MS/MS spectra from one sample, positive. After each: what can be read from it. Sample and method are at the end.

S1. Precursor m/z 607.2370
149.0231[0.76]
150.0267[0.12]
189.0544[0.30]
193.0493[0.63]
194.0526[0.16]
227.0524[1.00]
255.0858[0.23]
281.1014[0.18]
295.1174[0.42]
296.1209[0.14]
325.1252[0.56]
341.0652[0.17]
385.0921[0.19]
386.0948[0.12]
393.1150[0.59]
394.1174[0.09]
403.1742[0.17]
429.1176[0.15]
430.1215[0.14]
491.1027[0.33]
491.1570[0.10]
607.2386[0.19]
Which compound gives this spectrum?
No confident match or formula. RT 845 s.

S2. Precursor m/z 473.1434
133.0280[0.03]
149.0232[1.00] <C8H5O3+>
175.0388[0.15] <C10H7O3+>
193.0493[0.72] <C10H9O4+>
219.0652[0.05] <C12H11O4+>
237.0757[0.02]
263.0905[0.05] <C14H15O5+>
341.0652[0.69] <C18H13O7+>
343.0815[0.03]
359.0758[0.52] <C18H15O8+>
385.0915[0.91] <C20H17O8+ (C4H8O2 lost)>
429.1176[0.38] <C22H21O9+ (C2H4O lost)>
473.1421[0.14] <C24H25O10+ (precursor)>
Which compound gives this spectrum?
Composition C24H25O10+; not identified further. Likely class: Carboxylic acids and derivatives. RT 846 s.

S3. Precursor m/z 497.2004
59.0485[0.05] <C3H7O+>
99.0072[0.11] <C4H3O3+>
149.0230[1.00] <C8H5O3+>
157.0491[0.20] <C7H9O4+>
161.0943[0.03]
189.0542[0.23] <C11H9O3+>
193.0473[0.03]
207.0647[0.90] <C11H11O4+>
247.0950[0.08] <C14H15O4+>
265.1058[0.07] <C14H17O5+>
323.1479[0.35] <C17H23O6+>
497.1965[0.03] <C24H33O11+ (precursor)>
What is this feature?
Composition C24H33O11+; not identified further. RT 829 s.

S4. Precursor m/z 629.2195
149.0232[0.04]
193.0495[0.04]
277.0681[0.46] <C12H14NaO6+>
278.0709[0.04]
305.0993[0.02]
347.1104[0.03]
375.1412[0.74] <C18H24NaO7+>
376.1442[0.12]
513.1360[1.00] <C24H26NaO11+>
514.1397[0.27]
541.1667[0.03]
629.2196[0.66] <C30H38NaO13+ (precursor)>
Identity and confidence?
C30H38NaO13+; most likely C30H38O13 as [M+Na]+. No structure assigned. RT 846 s.

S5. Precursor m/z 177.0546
121.0283[0.02]
149.0233[1.00] <C8H5O3+ (C2H4 lost)>
Annotation?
Best structure, with high confidence: Monoethyl phthalate, CCOC(=O)c1ccccc1C(=O)O (C10H10O4, [M+H-H2O]+). RT 840 s.
Possible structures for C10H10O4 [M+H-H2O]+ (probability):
Monoethyl phthalate, CCOC(=O)c1ccccc1C(=O)O (0.93)
something else (0.07)

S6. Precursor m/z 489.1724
69.0695[0.03]
139.0000[0.04] <C4H4NaO4+>
149.0230[0.18] <C8H5O3+>
171.0051[0.07]
225.0728[0.07] <C9H14NaO5+>
235.0961[0.22] <C13H15O4+>
236.0986[0.03]
255.0834[0.09] <C10H16NaO6+>
257.0779[0.48] <C13H14NaO4+>
258.0819[0.05]
266.0737[0.04]
275.0885[0.13] <C13H16NaO5+>
323.1461[0.03]
373.0887[1.00] <C17H18NaO8+>
374.0923[0.15]
391.1719[0.13] <C19H28NaO7+ (C4H2O3 lost)>
403.0991[0.03]
417.2449[0.04]
489.1714[0.82] <C23H30NaO10+ (precursor)>
Identity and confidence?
C23H30NaO10+; most likely C23H30O10 as [M+Na]+. No structure assigned. RT 851 s.

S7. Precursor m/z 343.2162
158.0964[0.01] <C11H12N+>
185.1075[0.01] <C12H13N2+>
203.0936[0.01]
263.1538[0.01] <C18H19N2+ (C6H8 lost)>
287.1539[0.02] <C20H19N2+ (C4H8 lost)>
288.1603[0.01]
301.1694[0.01] <C21H21N2+ (C3H6 lost)>
313.1696[0.18] <C22H21N2+ (C2H6 lost)>
314.1733[0.04]
327.1852[0.22] <C23H23N2+ (CH4 lost)>
328.1923[0.22] <C23H24N2+•>
329.1999[0.14] <C23H25N2+ (CH2 lost)>
341.2015[0.01]
343.2145[1.00] <C24H27N2+ (precursor)>
Identity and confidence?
Composition C24H27N2+; not identified further. RT 849 s.

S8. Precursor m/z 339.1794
69.0695[0.06] <C5H9+>
79.0539[0.08] <C6H7+>
105.0334[0.02]
123.0437[0.03]
149.0230[0.62] <C8H5O3+>
157.1005[0.02]
163.0742[0.02]
167.0335[0.81] <C8H7O4+>
185.0440[0.11] <C8H9O5+>
219.1003[0.02]
235.0955[0.04]
253.1065[1.00] <C13H17O5+ (C5H10O lost)>
279.1359[0.02]
293.1509[0.02]
311.1618[0.03]
Best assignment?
C18H27O6+; most likely C18H26O6 as [M+H]+. No structure assigned. RT 833 s.
Possible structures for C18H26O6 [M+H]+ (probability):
bis(3-hydroxy-2,2-dimethylpropyl) benzene-1,4-dicarboxylate, CC(C)(CO)COC(=O)c1ccc(C(=O)OCC(C)(C)CO)cc1 (0.29)
bis(5-hydroxypentyl) benzene-1,4-dicarboxylate, O=C(OCCCCCO)c1ccc(C(=O)OCCCCCO)cc1 (0.19)
something else (0.52)

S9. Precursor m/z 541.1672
59.0488[0.05] <C3H7O+>
117.0904[0.04] <C6H13O2+>
149.0232[0.07] <C8H5O3+>
171.0051[0.07]
193.0490[0.04] <C10H9O4+>
277.0677[0.25] <C12H14NaO6+>
375.1410[0.27] <C18H24NaO7+>
376.1450[0.05]
425.0837[0.45] <C20H18NaO9+>
426.0873[0.09]
541.1673[1.00] <C26H30NaO11+ (precursor)>
Best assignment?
C26H30NaO11+; most likely C26H30O11 as [M+Na]+. No structure assigned. Likely class: Carboxylic acids and derivatives. RT 840 s.

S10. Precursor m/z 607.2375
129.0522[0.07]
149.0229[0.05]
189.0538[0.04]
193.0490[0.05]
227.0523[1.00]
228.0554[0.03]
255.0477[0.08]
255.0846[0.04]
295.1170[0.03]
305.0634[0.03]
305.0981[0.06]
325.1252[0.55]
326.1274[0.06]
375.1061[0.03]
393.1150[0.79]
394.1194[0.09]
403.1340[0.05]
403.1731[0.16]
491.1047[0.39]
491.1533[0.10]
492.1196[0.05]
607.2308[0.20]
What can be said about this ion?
No annotation. RT 847 s.

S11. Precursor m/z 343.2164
149.0234[0.01]
158.0965[0.02] <C11H12N+>
172.1117[0.01]
185.1077[0.01]
203.0940[0.01]
240.2323[0.01]
263.1545[0.02] <C18H19N2+ (C6H8 lost)>
287.1540[0.02] <C20H19N2+ (C4H8 lost)>
288.1607[0.01]
301.1694[0.01]
313.1700[0.23] <C22H21N2+ (C2H6 lost)>
314.1736[0.03]
327.1856[0.29] <C23H23N2+ (CH4 lost)>
328.1929[0.26] <C23H24N2+•>
329.1998[0.08] <C23H25N2+ (CH2 lost)>
341.2015[0.01]
343.2169[1.00] <C24H27N2+ (precursor)>
What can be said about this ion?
Composition C24H27N2+; not identified further. RT 838 s.

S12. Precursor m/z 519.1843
138.9999[0.23] <C4H4NaO4+>
149.0231[0.64] <C8H5O3+>
150.0264[0.06]
157.0833[0.20] <C6H14NaO3+>
189.0542[0.09] <C11H9O3+>
193.0493[0.16] <C10H9O4+>
207.0647[0.16] <C11H11O4+>
237.0727[0.11] <C10H14NaO5+>
255.0836[1.00] <C10H16NaO6+>
256.0874[0.09]
287.0883[0.09] <C14H16NaO5+>
295.1161[0.06] <C15H19O6+>
305.0991[0.38] <C14H18NaO6+>
309.1345[0.05]
341.0648[0.14]
353.1563[0.21] <C16H26NaO7+>
375.0675[0.11] <C16H16NaO9+>
403.0993[0.56] <C18H20NaO9+>
403.1702[0.11]
404.1027[0.08]
421.1838[0.12] <C22H29O8+ (C2H3NaO3 lost)>
519.1812[0.30] <C24H32NaO11+ (precursor)>
Which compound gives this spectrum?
C24H32NaO11+; most likely C24H32O11 as [M+Na]+. No structure assigned. RT 825 s.

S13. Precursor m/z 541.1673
129.0527[0.04] <C4H10NaO3+>
149.0228[0.08] <C8H5O3+>
171.0054[0.06]
193.0492[0.07] <C10H9O4+>
207.0641[0.05] <C11H11O4+>
277.0682[0.56] <C12H14NaO6+>
375.1402[0.39] <C18H24NaO7+>
419.1655[0.18]
541.1666[1.00] <C26H30NaO11+ (precursor)>
Which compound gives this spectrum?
C26H30NaO11+; most likely C26H30O11 as [M+Na]+. No structure assigned. RT 828 s.

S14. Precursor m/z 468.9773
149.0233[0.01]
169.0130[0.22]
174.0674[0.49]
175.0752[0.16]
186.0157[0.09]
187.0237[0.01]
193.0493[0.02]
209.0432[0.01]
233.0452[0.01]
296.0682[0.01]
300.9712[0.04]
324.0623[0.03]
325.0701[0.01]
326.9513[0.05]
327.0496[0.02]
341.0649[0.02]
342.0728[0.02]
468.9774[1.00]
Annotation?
Unassigned. RT 830 s.

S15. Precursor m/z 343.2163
158.0964[0.02] <C11H12N+>
185.1073[0.01]
203.0937[0.01]
263.1541[0.01] <C18H19N2+ (C6H8 lost)>
269.1541[0.01]
287.1537[0.02] <C20H19N2+ (C4H8 lost)>
288.1612[0.01]
301.1695[0.01]
311.1628[0.01]
313.1696[0.18] <C22H21N2+ (C2H6 lost)>
314.1734[0.04]
327.1852[0.25] <C23H23N2+ (CH4 lost)>
328.1923[0.24] <C23H24N2+•>
329.1997[0.15] <C23H25N2+ (CH2 lost)>
341.2009[0.01]
343.2152[1.00] <C24H27N2+ (precursor)>
Annotation?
Composition C24H27N2+; not identified further. RT 850 s.

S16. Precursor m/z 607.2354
138.9999[0.10] <C4H4NaO4+>
149.0233[0.12] <C8H5O3+>
157.0831[0.18] <C6H14NaO3+>
193.0492[0.10] <C10H9O4+>
227.0522[0.26] <C8H12NaO6+>
237.0726[0.06] <C10H14NaO5+>
255.0836[1.00] <C10H16NaO6+>
256.0863[0.09]
277.0673[0.13] <C12H14NaO6+>
295.1168[0.04] <C15H19O6+>
325.1249[0.06] <C14H22NaO7+>
353.1559[0.25] <C16H26NaO7+>
375.0715[0.12]
375.1403[0.42] <C18H24NaO7+>
376.1445[0.06]
385.0900[0.05]
393.1514[0.69] <C18H26NaO8+>
394.1559[0.10]
403.1742[0.06] <C22H27O7+>
491.1515[0.69] <C22H28NaO11+>
492.1562[0.13]
607.2347[0.36] <C28H40NaO13+ (precursor)>
What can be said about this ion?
C28H40NaO13+; most likely C28H40O13 as [M+Na]+. No structure assigned. RT 828 s.

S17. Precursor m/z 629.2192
149.0237[0.04] <C8H5O3+>
193.0479[0.04]
207.0649[0.02]
255.0850[0.03]
277.0681[0.62] <C12H14NaO6+>
278.0717[0.08]
295.1164[0.05] <C15H19O6+>
317.0977[0.02]
375.1412[1.00] <C18H24NaO7+>
376.1453[0.18]
513.1363[0.08] <C24H26NaO11+>
541.1652[0.04]
629.2184[0.55] <C30H38NaO13+ (precursor)>
What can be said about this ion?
C30H38NaO13+; most likely C30H38O13 as [M+Na]+. No structure assigned. RT 837 s.

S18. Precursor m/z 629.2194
149.0234[0.06] <C8H5O3+>
193.0492[0.03]
277.0684[0.30] <C12H14NaO6+>
278.0714[0.05]
375.1410[0.50] <C18H24NaO7+>
376.1449[0.09]
513.1362[1.00] <C24H26NaO11+>
514.1392[0.24]
541.1651[0.04]
629.2188[0.72] <C30H38NaO13+ (precursor)>
Identity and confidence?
C30H38NaO13+; most likely C30H38O13 as [M+Na]+. No structure assigned. RT 844 s.

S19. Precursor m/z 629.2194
129.0516[0.03]
149.0224[0.05] <C8H5O3+>
193.0495[0.07] <C10H9O4+>
229.0809[0.03]
255.0847[0.02]
277.0678[0.70] <C12H14NaO6+>
278.0706[0.10]
295.1167[0.05] <C15H19O6+>
317.0978[0.05] <C15H18NaO6+>
347.1103[0.02]
375.1410[1.00] <C18H24NaO7+>
376.1440[0.19]
513.1369[0.12] <C24H26NaO11+>
514.1368[0.05]
541.1667[0.04] <C26H30NaO11+ (C4H8O2 lost)>
629.2177[0.78] <C30H38NaO13+ (precursor)>
Best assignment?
C30H38NaO13+; most likely C30H38O13 as [M+Na]+. No structure assigned. RT 835 s.

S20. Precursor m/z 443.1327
149.0231[1.00] <C8H5O3+>
189.0543[0.23] <C11H9O3+>
193.0491[0.11] <C10H9O4+>
233.0805[0.05] <C13H13O4+>
341.0649[0.32] <C18H13O7+>
385.0915[0.03]
Best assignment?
Best ion formula, uncertain: C23H23O9+. RT 830 s.

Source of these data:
Source given for the study: environmental samples
MS platform: Q Exactive
Preparation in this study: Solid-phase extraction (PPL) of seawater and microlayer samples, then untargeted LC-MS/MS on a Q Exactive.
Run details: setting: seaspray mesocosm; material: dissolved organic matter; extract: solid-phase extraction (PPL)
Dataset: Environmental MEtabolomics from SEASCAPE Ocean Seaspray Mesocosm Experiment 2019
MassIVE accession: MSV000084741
